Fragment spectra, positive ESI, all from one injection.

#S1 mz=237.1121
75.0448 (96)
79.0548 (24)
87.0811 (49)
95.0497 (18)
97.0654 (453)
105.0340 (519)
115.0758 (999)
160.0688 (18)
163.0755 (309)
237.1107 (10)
The ion is C13H17O4+. Elutes at 477 s.
Fragment ions: 75.0448 C3H7O2+ | 87.0811 C5H11O+ | 97.0654 C6H9O+ | 105.0340 C7H5O+ | 115.0758 C6H11O2+ | 163.0755 C10H11O2+ (loss of C3H6O2) | 237.1107 C13H17O4+ (precursor)

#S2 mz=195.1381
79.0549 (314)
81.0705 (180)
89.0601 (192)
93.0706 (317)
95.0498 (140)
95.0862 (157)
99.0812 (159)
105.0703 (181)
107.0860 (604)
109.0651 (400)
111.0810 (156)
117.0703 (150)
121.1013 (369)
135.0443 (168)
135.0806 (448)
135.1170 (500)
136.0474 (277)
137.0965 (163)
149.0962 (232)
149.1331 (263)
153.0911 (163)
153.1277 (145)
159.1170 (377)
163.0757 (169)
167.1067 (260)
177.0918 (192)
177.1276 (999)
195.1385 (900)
The ion is C12H19O2+. Elutes at 447 s.
Fragment ions: 79.0549 C6H7+ | 81.0705 C6H9+ | 93.0706 C7H9+ | 95.0498 C6H7O+ | 95.0862 C7H11+ | 99.0812 C6H11O+ (loss of C6H8O) | 105.0703 C8H9+ (loss of C4H10O2) | 107.0860 C8H11+ (loss of C4H8O2) | 109.0651 C7H9O+ (loss of C5H10O) | 111.0810 C7H11O+ (loss of C5H8O) | 117.0703 C9H9+ (loss of C3H10O2) | 121.1013 C9H13+ (loss of C3H6O2) | 135.0806 C9H11O+ (loss of C3H8O) | 135.1170 C10H15+ (loss of C2H4O2) | 137.0965 C9H13O+ (loss of C3H6O) | 149.0962 C10H13O+ (loss of C2H6O) | 149.1331 C11H17+ (loss of CH2O2) | 153.0911 C9H13O2+ (loss of C3H6) | 153.1277 C10H17O+ (loss of C2H2O) | 159.1170 C12H15+ (loss of 2 H2O) | 167.1067 C10H15O2+ (loss of C2H4) | 177.1276 C12H17O+ (loss of H2O) | 195.1385 C12H19O2+ (precursor)

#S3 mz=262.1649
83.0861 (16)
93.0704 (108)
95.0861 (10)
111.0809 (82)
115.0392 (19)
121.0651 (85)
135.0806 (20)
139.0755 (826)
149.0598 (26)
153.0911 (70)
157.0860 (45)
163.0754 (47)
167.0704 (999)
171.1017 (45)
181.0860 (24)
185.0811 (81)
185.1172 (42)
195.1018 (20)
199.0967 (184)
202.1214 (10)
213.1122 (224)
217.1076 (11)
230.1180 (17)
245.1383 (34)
Ion C12H24NO5+, likely [M+NH4]+ of C12H20O5; structure open. Elutes at 437 s.
Fragment ions: 93.0704 C7H9+ | 111.0809 C7H11O+ | 121.0651 C8H9O+ | 139.0755 C8H11O2+ | 153.0911 C9H13O2+ | 157.0860 C8H13O3+ | 163.0754 C10H11O2+ (loss of C2H13NO3) | 167.0704 C9H11O3+ (loss of C3H13NO2) | 171.1017 C9H15O3+ (loss of C3H9NO2) | 185.0811 C9H13O4+ (loss of C3H11NO) | 185.1172 C10H17O3+ (loss of C2H7NO2) | 199.0967 C10H15O4+ (loss of C2H9NO) | 213.1122 C11H17O4+ (loss of CH7NO)

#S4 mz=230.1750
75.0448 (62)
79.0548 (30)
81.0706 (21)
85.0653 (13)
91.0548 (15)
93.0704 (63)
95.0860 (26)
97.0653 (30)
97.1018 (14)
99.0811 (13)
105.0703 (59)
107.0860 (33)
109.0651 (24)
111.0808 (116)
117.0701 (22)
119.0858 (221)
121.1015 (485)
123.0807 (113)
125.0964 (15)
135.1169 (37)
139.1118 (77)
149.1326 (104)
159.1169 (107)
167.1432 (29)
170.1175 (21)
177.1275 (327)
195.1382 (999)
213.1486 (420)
Ion C12H24NO3+, likely [M+NH4]+ of C12H20O3; structure open. Elutes at 436 s.
Fragment ions: 75.0448 C3H7O2+ | 93.0704 C7H9+ | 105.0703 C8H9+ | 111.0808 C7H11O+ | 119.0858 C9H11+ | 121.1015 C9H13+ | 123.0807 C8H11O+ | 139.1118 C9H15O+ (loss of C3H9NO2) | 149.1326 C11H17+ (loss of CH7NO3) | 159.1169 C12H15+ (loss of H9NO3) | 177.1275 C12H17O+ (loss of 2 H2O + NH3) | 195.1382 C12H19O2+ (loss of H2O + NH3) | 213.1486 C12H21O3+ (loss of NH3)

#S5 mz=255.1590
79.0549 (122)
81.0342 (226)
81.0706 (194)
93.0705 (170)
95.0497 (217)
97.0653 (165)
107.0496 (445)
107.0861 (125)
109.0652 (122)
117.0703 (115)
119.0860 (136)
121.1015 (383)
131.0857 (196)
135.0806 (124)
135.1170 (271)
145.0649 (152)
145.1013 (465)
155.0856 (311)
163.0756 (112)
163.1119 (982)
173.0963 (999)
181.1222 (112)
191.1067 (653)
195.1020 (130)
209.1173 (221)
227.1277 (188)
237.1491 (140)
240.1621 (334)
The ion is C14H23O4+. Elutes at 439 s.
Fragment ions: 79.0549 C6H7+ | 81.0342 C5H5O+ | 81.0706 C6H9+ | 93.0705 C7H9+ | 95.0497 C6H7O+ | 97.0653 C6H9O+ | 107.0496 C7H7O+ | 107.0861 C8H11+ | 109.0652 C7H9O+ | 117.0703 C9H9+ | 119.0860 C9H11+ | 121.1015 C9H13+ | 131.0857 C10H11+ | 135.0806 C9H11O+ | 135.1170 C10H15+ | 145.1013 C11H13+ | 155.0856 C12H11+ | 163.1119 C11H15O+ (loss of C3H8O3) | 173.0963 C12H13O+ (loss of C2H10O3) | 181.1222 C11H17O2+ (loss of C3H6O2) | 191.1067 C12H15O2+ (loss of C2H8O2) | 195.1020 C11H15O3+ (loss of C3H8O) | 209.1173 C12H17O3+ (loss of C2H6O) | 227.1277 C12H19O4+ (loss of C2H4) | 237.1491 C14H21O3+ (loss of H2O)

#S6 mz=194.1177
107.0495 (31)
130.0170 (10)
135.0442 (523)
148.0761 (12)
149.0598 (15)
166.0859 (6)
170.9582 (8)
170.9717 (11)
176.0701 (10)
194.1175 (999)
The ion is C11H16NO2+. Elutes at 519 s.
Fragment ions: 107.0495 C7H7O+ (loss of C4H9NO) | 135.0442 C8H7O2+ (loss of C3H9N) | 194.1175 C11H16NO2+ (precursor)

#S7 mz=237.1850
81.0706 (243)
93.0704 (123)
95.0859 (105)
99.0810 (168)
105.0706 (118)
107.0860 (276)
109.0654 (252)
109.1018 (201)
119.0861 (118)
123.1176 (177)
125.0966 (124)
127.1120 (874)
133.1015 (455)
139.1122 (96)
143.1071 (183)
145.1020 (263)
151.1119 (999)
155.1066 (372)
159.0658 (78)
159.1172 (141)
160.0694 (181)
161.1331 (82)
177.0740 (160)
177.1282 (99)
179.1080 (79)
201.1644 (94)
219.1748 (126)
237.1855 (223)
The ion is C15H25O2+. Elutes at 519 s.
Fragment ions: 81.0706 C6H9+ | 93.0704 C7H9+ | 95.0859 C7H11+ | 99.0810 C6H11O+ | 105.0706 C8H9+ | 107.0860 C8H11+ | 109.0654 C7H9O+ | 109.1018 C8H13+ | 119.0861 C9H11+ | 123.1176 C9H15+ | 125.0966 C8H13O+ | 127.1120 C8H15O+ | 133.1015 C10H13+ | 139.1122 C9H15O+ (loss of C6H10O) | 143.1071 C8H15O2+ (loss of C7H10) | 151.1119 C10H15O+ (loss of C5H10O) | 155.1066 C9H15O2+ (loss of C6H10) | 159.1172 C12H15+ (loss of C3H10O2) | 161.1331 C12H17+ (loss of C3H8O2) | 177.1282 C12H17O+ (loss of C3H8O) | 179.1080 C11H15O2+ (loss of C4H10) | 201.1644 C15H21+ (loss of 2 H2O) | 219.1748 C15H23O+ (loss of H2O) | 237.1855 C15H25O2+ (precursor)

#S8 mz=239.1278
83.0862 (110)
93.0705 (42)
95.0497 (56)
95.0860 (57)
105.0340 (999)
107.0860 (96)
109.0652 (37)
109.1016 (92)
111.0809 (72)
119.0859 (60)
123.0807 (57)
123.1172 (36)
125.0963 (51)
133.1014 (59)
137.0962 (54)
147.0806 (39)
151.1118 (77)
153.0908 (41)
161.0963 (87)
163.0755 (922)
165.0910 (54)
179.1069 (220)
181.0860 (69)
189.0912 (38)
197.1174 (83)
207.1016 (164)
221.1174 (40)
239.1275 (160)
Ion C13H19O4+, likely [M+H]+ of C13H18O4; structure open. Likely class: Benzene and substituted derivatives. Elutes at 445 s.
Fragment ions: 83.0862 C6H11+ | 93.0705 C7H9+ | 95.0497 C6H7O+ | 95.0860 C7H11+ | 105.0340 C7H5O+ | 107.0860 C8H11+ | 109.1016 C8H13+ | 111.0809 C7H11O+ | 119.0859 C9H11+ | 123.0807 C8H11O+ | 125.0963 C8H13O+ | 133.1014 C10H13+ | 137.0962 C9H13O+ | 151.1118 C10H15O+ (loss of C3H4O3) | 153.0908 C9H13O2+ (loss of C4H6O2) | 161.0963 C11H13O+ (loss of C2H6O3) | 163.0755 C10H11O2+ (loss of C3H8O2) | 165.0910 C10H13O2+ (loss of C3H6O2) | 179.1069 C11H15O2+ (loss of C2H4O2) | 181.0860 C10H13O3+ (loss of C3H6O) | 197.1174 C11H17O3+ (loss of C2H2O) | 207.1016 C12H15O3+ (loss of CH4O) | 221.1174 C13H17O3+ (loss of H2O) | 239.1275 C13H19O4+ (precursor)

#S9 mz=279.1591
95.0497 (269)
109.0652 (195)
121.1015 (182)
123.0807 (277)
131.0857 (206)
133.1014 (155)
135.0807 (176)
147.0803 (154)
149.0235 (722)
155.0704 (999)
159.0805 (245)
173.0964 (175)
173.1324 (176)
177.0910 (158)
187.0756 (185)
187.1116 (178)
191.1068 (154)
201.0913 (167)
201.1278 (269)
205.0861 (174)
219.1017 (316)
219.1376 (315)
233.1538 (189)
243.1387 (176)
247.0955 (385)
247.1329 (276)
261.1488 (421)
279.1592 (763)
The ion is C16H23O4+. Elutes at 433 s.
Fragment ions: 95.0497 C6H7O+ | 109.0652 C7H9O+ | 121.1015 C9H13+ | 123.0807 C8H11O+ | 131.0857 C10H11+ | 133.1014 C10H13+ | 135.0807 C9H11O+ | 147.0803 C10H11O+ | 149.0235 C8H5O3+ | 155.0704 C8H11O3+ | 159.0805 C11H11O+ | 173.0964 C12H13O+ | 173.1324 C13H17+ | 177.0910 C11H13O2+ | 187.1116 C13H15O+ (loss of C3H8O3) | 191.1068 C12H15O2+ (loss of C4H8O2) | 201.0913 C13H13O2+ (loss of C3H10O2) | 201.1278 C14H17O+ (loss of C2H6O3) | 205.0861 C12H13O3+ (loss of C4H10O) | 219.1017 C13H15O3+ (loss of C3H8O) | 219.1376 C14H19O2+ (loss of C2H4O2) | 233.1538 C15H21O2+ (loss of CH2O2) | 243.1387 C16H19O2+ (loss of 2 H2O) | 247.1329 C15H19O3+ (loss of CH4O) | 261.1488 C16H21O3+ (loss of H2O) | 279.1592 C16H23O4+ (precursor)

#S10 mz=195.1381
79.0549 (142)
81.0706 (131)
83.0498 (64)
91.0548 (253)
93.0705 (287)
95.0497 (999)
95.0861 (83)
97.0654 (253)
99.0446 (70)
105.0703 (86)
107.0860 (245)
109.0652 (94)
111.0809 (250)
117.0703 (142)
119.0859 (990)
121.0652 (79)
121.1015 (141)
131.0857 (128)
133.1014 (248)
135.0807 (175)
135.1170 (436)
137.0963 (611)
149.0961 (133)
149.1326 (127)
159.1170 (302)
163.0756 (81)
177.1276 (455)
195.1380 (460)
The ion is C12H19O2+. Elutes at 425 s.
Fragment ions: 79.0549 C6H7+ | 81.0706 C6H9+ | 83.0498 C5H7O+ | 91.0548 C7H7+ | 93.0705 C7H9+ | 95.0497 C6H7O+ | 95.0861 C7H11+ | 97.0654 C6H9O+ (loss of C6H10O) | 99.0446 C5H7O2+ (loss of C7H12) | 105.0703 C8H9+ (loss of C4H10O2) | 107.0860 C8H11+ (loss of C4H8O2) | 109.0652 C7H9O+ (loss of C5H10O) | 111.0809 C7H11O+ (loss of C5H8O) | 117.0703 C9H9+ (loss of C3H10O2) | 119.0859 C9H11+ (loss of C3H8O2) | 121.0652 C8H9O+ (loss of C4H10O) | 121.1015 C9H13+ (loss of C3H6O2) | 131.0857 C10H11+ (loss of C2H8O2) | 133.1014 C10H13+ (loss of C2H6O2) | 135.0807 C9H11O+ (loss of C3H8O) | 135.1170 C10H15+ (loss of C2H4O2) | 137.0963 C9H13O+ (loss of C3H6O) | 149.0961 C10H13O+ (loss of C2H6O) | 149.1326 C11H17+ (loss of CH2O2) | 159.1170 C12H15+ (loss of 2 H2O) | 177.1276 C12H17O+ (loss of H2O) | 195.1380 C12H19O2+ (precursor)

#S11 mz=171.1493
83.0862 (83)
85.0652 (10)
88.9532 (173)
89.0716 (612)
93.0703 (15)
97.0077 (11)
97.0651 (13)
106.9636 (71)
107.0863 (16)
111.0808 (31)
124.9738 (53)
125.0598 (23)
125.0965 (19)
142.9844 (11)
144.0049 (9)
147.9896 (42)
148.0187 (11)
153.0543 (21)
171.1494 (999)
Ion C9H19N2O+, likely [M+H]+ of C9H18N2O; structure open. Elutes at 503 s.
Fragment ions: 83.0862 C6H11+ (loss of C3H8N2O) | 89.0716 C3H9N2O+ (loss of C6H10) | 111.0808 C7H11O+ (loss of C2H8N2) | 171.1494 C9H19N2O+ (precursor)

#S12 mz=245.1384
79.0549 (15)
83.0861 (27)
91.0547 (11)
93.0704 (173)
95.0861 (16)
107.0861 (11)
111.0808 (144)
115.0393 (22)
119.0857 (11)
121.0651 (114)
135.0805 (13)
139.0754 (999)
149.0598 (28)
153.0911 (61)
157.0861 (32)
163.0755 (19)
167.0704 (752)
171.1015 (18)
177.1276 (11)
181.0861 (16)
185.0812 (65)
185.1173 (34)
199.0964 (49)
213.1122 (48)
Ion C12H21O5+, likely [M+H]+ of C12H20O5; structure open. Elutes at 436 s.
Fragment ions: 93.0704 C7H9+ | 111.0808 C7H11O+ | 121.0651 C8H9O+ | 139.0754 C8H11O2+ | 153.0911 C9H13O2+ (loss of C3H8O3) | 167.0704 C9H11O3+ (loss of C3H10O2) | 185.0812 C9H13O4+ (loss of C3H8O) | 199.0964 C10H15O4+ (loss of C2H6O) | 213.1122 C11H17O4+ (loss of CH4O)

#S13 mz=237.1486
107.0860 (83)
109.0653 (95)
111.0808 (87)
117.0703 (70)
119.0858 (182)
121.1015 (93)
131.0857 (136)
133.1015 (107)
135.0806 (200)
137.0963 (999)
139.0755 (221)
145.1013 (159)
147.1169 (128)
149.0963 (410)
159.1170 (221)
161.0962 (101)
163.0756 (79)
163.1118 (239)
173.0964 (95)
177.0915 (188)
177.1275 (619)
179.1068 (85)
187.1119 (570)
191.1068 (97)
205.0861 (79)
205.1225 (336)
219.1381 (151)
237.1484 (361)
The ion is C14H21O3+. Elutes at 438 s.
Fragment ions: 107.0860 C8H11+ | 109.0653 C7H9O+ | 111.0808 C7H11O+ | 117.0703 C9H9+ | 119.0858 C9H11+ | 121.1015 C9H13+ | 131.0857 C10H11+ | 133.1015 C10H13+ | 135.0806 C9H11O+ | 137.0963 C9H13O+ | 139.0755 C8H11O2+ (loss of C6H10O) | 145.1013 C11H13+ (loss of C3H8O3) | 147.1169 C11H15+ (loss of C3H6O3) | 149.0963 C10H13O+ (loss of C4H8O2) | 159.1170 C12H15+ (loss of C2H6O3) | 161.0962 C11H13O+ (loss of C3H8O2) | 163.0756 C10H11O2+ (loss of C4H10O) | 163.1118 C11H15O+ (loss of C3H6O2) | 173.0964 C12H13O+ (loss of C2H8O2) | 177.0915 C11H13O2+ (loss of C3H8O) | 177.1275 C12H17O+ (loss of C2H4O2) | 179.1068 C11H15O2+ (loss of C3H6O) | 187.1119 C13H15O+ (loss of CH6O2) | 191.1068 C12H15O2+ (loss of C2H6O) | 205.1225 C13H17O2+ (loss of CH4O) | 219.1381 C14H19O2+ (loss of H2O) | 237.1484 C14H21O3+ (precursor)

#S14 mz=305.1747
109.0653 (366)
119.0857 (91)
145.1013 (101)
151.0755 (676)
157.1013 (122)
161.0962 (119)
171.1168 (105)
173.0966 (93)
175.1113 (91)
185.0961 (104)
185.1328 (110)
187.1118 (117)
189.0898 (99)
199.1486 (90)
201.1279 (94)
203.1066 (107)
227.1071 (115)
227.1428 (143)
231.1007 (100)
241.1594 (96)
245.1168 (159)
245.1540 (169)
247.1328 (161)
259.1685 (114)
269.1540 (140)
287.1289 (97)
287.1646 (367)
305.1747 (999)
The ion is C18H25O4+. Elutes at 433 s.
Fragment ions: 109.0653 C7H9O+ | 119.0857 C9H11+ | 145.1013 C11H13+ | 151.0755 C9H11O2+ | 157.1013 C12H13+ | 161.0962 C11H13O+ | 171.1168 C13H15+ | 173.0966 C12H13O+ | 175.1113 C12H15O+ | 185.0961 C13H13O+ | 185.1328 C14H17+ | 187.1118 C13H15O+ | 199.1486 C15H19+ | 201.1279 C14H17O+ | 203.1066 C13H15O2+ | 227.1071 C15H15O2+ (loss of C3H10O2) | 227.1428 C16H19O+ (loss of C2H6O3) | 241.1594 C17H21O+ (loss of CH2O2 + H2O) | 245.1168 C15H17O3+ (loss of C3H8O) | 245.1540 C16H21O2+ (loss of C2H4O2) | 247.1328 C15H19O3+ (loss of C3H6O) | 269.1540 C18H21O2+ (loss of 2 H2O) | 287.1646 C18H23O3+ (loss of H2O) | 305.1747 C18H25O4+ (precursor)

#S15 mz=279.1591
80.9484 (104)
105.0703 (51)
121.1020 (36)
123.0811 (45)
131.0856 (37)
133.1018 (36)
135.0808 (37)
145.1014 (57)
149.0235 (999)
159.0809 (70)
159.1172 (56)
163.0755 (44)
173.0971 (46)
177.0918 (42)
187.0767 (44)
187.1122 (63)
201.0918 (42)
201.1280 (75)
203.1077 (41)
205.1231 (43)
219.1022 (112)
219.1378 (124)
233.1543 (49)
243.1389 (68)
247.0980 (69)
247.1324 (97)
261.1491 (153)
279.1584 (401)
The ion is C16H23O4+. Elutes at 448 s.
Fragment ions: 105.0703 C8H9+ | 123.0811 C8H11O+ | 145.1014 C11H13+ | 149.0235 C8H5O3+ | 159.0809 C11H11O+ | 159.1172 C12H15+ | 163.0755 C10H11O2+ | 173.0971 C12H13O+ | 177.0918 C11H13O2+ | 187.1122 C13H15O+ (loss of C3H8O3) | 201.0918 C13H13O2+ (loss of C3H10O2) | 201.1280 C14H17O+ (loss of C2H6O3) | 203.1077 C13H15O2+ (loss of C3H8O2) | 205.1231 C13H17O2+ (loss of C3H6O2) | 219.1022 C13H15O3+ (loss of C3H8O) | 219.1378 C14H19O2+ (loss of C2H4O2) | 233.1543 C15H21O2+ (loss of CH2O2) | 243.1389 C16H19O2+ (loss of 2 H2O) | 247.1324 C15H19O3+ (loss of CH4O) | 261.1491 C16H21O3+ (loss of H2O) | 279.1584 C16H23O4+ (precursor)

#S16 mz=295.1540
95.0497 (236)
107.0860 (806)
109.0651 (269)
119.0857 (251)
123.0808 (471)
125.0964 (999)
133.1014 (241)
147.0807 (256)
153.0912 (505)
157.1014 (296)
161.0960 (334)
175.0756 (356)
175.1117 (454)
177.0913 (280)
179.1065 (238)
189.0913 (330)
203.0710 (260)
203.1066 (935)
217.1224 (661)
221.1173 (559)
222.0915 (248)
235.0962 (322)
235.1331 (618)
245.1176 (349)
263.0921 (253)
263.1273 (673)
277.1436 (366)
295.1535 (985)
The ion is C16H23O5+. Elutes at 429 s.
Fragment ions: 95.0497 C6H7O+ | 107.0860 C8H11+ | 109.0651 C7H9O+ | 119.0857 C9H11+ | 123.0808 C8H11O+ | 125.0964 C8H13O+ | 133.1014 C10H13+ | 147.0807 C10H11O+ | 153.0912 C9H13O2+ | 157.1014 C12H13+ | 161.0960 C11H13O+ | 175.0756 C11H11O2+ | 175.1117 C12H15O+ | 177.0913 C11H13O2+ | 179.1065 C11H15O2+ | 189.0913 C12H13O2+ | 203.1066 C13H15O2+ (loss of C3H8O3) | 217.1224 C14H17O2+ (loss of C2H6O3) | 221.1173 C13H17O3+ (loss of C3H6O2) | 235.0962 C13H15O4+ (loss of C3H8O) | 235.1331 C14H19O3+ (loss of C2H4O2) | 245.1176 C15H17O3+ (loss of CH6O2) | 263.1273 C15H19O4+ (loss of CH4O) | 277.1436 C16H21O4+ (loss of H2O) | 295.1535 C16H23O5+ (precursor)

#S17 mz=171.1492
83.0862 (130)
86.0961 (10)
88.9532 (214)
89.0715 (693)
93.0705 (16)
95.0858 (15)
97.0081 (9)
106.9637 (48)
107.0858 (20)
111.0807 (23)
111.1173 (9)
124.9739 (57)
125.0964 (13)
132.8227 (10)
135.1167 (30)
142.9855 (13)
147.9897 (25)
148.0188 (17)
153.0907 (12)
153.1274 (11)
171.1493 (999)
Ion C9H19N2O+, likely [M+H]+ of C9H18N2O; structure open. Elutes at 532 s.
Fragment ions: 83.0862 C6H11+ (loss of C3H8N2O) | 89.0715 C3H9N2O+ (loss of C6H10) | 171.1493 C9H19N2O+ (precursor)

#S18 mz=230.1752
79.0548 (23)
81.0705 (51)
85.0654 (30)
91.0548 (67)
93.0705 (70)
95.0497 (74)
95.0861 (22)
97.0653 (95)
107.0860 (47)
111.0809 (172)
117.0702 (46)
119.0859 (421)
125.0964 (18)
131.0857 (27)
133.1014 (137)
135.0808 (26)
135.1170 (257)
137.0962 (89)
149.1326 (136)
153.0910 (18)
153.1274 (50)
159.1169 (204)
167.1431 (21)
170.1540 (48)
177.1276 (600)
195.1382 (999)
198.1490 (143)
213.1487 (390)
Ion C12H24NO3+, likely [M+NH4]+ of C12H20O3; structure open. Elutes at 425 s.
Fragment ions: 81.0705 C6H9+ | 91.0548 C7H7+ | 93.0705 C7H9+ | 95.0497 C6H7O+ | 97.0653 C6H9O+ | 107.0860 C8H11+ | 111.0809 C7H11O+ | 117.0702 C9H9+ | 119.0859 C9H11+ | 133.1014 C10H13+ (loss of C2H11NO3) | 135.1170 C10H15+ (loss of C2H9NO3) | 137.0962 C9H13O+ (loss of C3H11NO2) | 149.1326 C11H17+ (loss of CH7NO3) | 153.1274 C10H17O+ (loss of C2H7NO2) | 159.1169 C12H15+ (loss of H9NO3) | 170.1540 C10H20NO+ (loss of C2H4O2) | 177.1276 C12H17O+ (loss of 2 H2O + NH3) | 195.1382 C12H19O2+ (loss of H2O + NH3) | 198.1490 C11H20NO2+ (loss of CH4O) | 213.1487 C12H21O3+ (loss of NH3)

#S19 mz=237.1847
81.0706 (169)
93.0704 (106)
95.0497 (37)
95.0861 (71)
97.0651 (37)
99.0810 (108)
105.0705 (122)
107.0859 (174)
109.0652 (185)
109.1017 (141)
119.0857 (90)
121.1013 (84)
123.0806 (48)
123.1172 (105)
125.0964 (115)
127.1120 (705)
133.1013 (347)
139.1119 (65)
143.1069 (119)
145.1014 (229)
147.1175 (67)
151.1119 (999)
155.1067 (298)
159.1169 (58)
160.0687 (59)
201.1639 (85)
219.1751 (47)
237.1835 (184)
The ion is C15H25O2+. Elutes at 532 s.
Fragment ions: 81.0706 C6H9+ | 93.0704 C7H9+ | 95.0861 C7H11+ | 99.0810 C6H11O+ | 105.0705 C8H9+ | 107.0859 C8H11+ | 109.0652 C7H9O+ | 109.1017 C8H13+ | 119.0857 C9H11+ | 121.1013 C9H13+ | 123.0806 C8H11O+ | 123.1172 C9H15+ | 125.0964 C8H13O+ | 127.1120 C8H15O+ | 133.1013 C10H13+ | 139.1119 C9H15O+ (loss of C6H10O) | 143.1069 C8H15O2+ (loss of C7H10) | 147.1175 C11H15+ (loss of C4H10O2) | 151.1119 C10H15O+ (loss of C5H10O) | 155.1067 C9H15O2+ (loss of C6H10) | 159.1169 C12H15+ (loss of C3H10O2) | 201.1639 C15H21+ (loss of 2 H2O) | 219.1751 C15H23O+ (loss of H2O) | 237.1835 C15H25O2+ (precursor)

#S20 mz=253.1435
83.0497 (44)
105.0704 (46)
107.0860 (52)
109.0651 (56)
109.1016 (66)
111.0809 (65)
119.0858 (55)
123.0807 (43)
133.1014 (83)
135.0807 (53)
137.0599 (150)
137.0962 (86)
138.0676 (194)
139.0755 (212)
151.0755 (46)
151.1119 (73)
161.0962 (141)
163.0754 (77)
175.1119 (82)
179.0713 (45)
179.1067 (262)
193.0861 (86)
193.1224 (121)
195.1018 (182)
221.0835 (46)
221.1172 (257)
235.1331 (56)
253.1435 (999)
The ion is C14H21O4+. Elutes at 432 s.
Fragment ions: 83.0497 C5H7O+ | 105.0704 C8H9+ | 107.0860 C8H11+ | 109.0651 C7H9O+ | 109.1016 C8H13+ | 111.0809 C7H11O+ | 119.0858 C9H11+ | 123.0807 C8H11O+ | 133.1014 C10H13+ | 135.0807 C9H11O+ | 137.0599 C8H9O2+ | 137.0962 C9H13O+ | 138.0676 C8H10O2+• | 139.0755 C8H11O2+ | 151.0755 C9H11O2+ | 151.1119 C10H15O+ | 161.0962 C11H13O+ (loss of C3H8O3) | 163.0754 C10H11O2+ (loss of C4H10O2) | 175.1119 C12H15O+ (loss of C2H6O3) | 179.0713 C10H11O3+ (loss of C4H10O) | 179.1067 C11H15O2+ (loss of C3H6O2) | 193.0861 C11H13O3+ (loss of C3H8O) | 193.1224 C12H17O2+ (loss of C2H4O2) | 195.1018 C11H15O3+ (loss of C3H6O) | 221.1172 C13H17O3+ (loss of CH4O) | 235.1331 C14H19O3+ (loss of H2O) | 253.1435 C14H21O4+ (precursor)

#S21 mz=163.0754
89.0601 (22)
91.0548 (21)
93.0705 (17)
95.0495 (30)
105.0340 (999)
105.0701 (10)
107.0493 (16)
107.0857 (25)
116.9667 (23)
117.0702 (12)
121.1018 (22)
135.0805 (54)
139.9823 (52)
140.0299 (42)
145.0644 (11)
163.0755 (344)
The ion is C10H11O2+. Elutes at 455 s.
Fragment ions: 105.0340 C7H5O+ (loss of C3H6O) | 135.0805 C9H11O+ (loss of CO) | 163.0755 C10H11O2+ (precursor)

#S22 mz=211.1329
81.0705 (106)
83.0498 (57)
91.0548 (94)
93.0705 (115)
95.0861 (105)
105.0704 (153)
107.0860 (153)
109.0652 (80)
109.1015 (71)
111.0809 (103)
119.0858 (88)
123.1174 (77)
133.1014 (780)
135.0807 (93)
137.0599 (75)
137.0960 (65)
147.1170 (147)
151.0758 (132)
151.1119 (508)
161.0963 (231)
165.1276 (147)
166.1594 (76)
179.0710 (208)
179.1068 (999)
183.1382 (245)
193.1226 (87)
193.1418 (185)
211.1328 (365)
Level 3: related to the [M+H]+ ion of Methyl jasmonate, CCC=CCC1C(=O)CCC1CC(=O)OC, with -CH2 (-14.0157 Da). So [M+H]+ of C12H18O3. Reads as one CH2 fewer (demethylated form or lower homolog). The link is tentative. Elutes at 443 s.
Fragment ions: 81.0705 C6H9+ | 83.0498 C5H7O+ | 91.0548 C7H7+ | 93.0705 C7H9+ | 95.0861 C7H11+ | 105.0704 C8H9+ | 107.0860 C8H11+ | 109.0652 C7H9O+ | 109.1015 C8H13+ | 111.0809 C7H11O+ | 119.0858 C9H11+ (loss of C3H8O3) | 123.1174 C9H15+ (loss of C3H4O3) | 133.1014 C10H13+ (loss of C2H6O3) | 135.0807 C9H11O+ (loss of C3H8O2) | 137.0599 C8H9O2+ (loss of C4H10O) | 137.0960 C9H13O+ (loss of C3H6O2) | 147.1170 C11H15+ (loss of CH2O2 + H2O) | 151.0758 C9H11O2+ (loss of C3H8O) | 151.1119 C10H15O+ (loss of C2H4O2) | 161.0963 C11H13O+ (loss of CH6O2) | 165.1276 C11H17O+ (loss of CH2O2) | 179.1068 C11H15O2+ (loss of CH4O) | 193.1226 C12H17O2+ (loss of H2O) | 211.1328 C12H19O3+ (precursor)

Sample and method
Source given for the study: environmental samples
Acquired on: Q Exactive
Method: acidic mobile phase
Setting: surface seawater, pier
Material: seawater dissolved organic matter
Dataset: 2D-DOM I
